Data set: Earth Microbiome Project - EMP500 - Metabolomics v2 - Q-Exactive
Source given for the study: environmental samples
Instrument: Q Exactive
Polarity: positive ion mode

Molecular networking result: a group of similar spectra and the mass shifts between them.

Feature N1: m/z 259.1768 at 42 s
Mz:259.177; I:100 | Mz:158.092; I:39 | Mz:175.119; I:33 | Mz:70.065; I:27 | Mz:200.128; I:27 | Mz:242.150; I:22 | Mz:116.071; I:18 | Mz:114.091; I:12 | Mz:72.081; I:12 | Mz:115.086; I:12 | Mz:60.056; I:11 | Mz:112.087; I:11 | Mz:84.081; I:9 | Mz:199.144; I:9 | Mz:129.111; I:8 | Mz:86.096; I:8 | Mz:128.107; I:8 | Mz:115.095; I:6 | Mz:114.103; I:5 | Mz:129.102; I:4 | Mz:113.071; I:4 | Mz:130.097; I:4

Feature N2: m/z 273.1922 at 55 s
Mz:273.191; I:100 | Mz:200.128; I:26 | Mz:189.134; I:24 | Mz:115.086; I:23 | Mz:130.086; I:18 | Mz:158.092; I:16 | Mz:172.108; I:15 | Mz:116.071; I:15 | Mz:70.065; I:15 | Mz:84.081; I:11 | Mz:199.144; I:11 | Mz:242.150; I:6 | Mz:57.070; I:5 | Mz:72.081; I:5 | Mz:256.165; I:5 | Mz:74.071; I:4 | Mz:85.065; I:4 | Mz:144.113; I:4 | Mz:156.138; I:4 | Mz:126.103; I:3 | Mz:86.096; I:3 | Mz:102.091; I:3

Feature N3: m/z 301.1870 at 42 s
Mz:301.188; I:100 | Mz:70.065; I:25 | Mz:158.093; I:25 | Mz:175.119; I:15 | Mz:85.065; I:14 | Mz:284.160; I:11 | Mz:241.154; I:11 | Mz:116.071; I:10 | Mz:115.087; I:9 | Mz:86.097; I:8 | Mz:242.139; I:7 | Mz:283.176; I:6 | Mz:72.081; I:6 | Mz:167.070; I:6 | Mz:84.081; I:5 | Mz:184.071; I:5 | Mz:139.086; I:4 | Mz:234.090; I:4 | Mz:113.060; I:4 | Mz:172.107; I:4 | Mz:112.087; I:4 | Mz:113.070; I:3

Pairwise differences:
N1 to N3: +42.010, +C2H2O
N1 to N2: +14.015, +CH2

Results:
N1: Formula C11H22N4O3, ion [M+H]+. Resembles Arg-C5:0 (CCCCC(=O)NC(CCCN=C(N)N)C(=O)O) but not peak for peak; possibly an isomer.
N3: Level 3: related to the [M+H]+ ion of Arg-C5:0, CCCCC(=O)NC(CCCN=C(N)N)C(=O)O, with +C2H2O (+42.0106 Da). (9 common, 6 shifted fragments) So [M+H]+ of C13H24N4O4. The link is tentative.
N2: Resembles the [M+H]+ spectrum of Arg-C5:0 (CCCCC(=O)NC(CCCN=C(N)N)C(=O)O, m/z 259.1765); the precursor differs by +CH2. 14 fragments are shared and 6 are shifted. That gives C12H24N4O3 ([M+H]+). The formula is firmer than the structure.
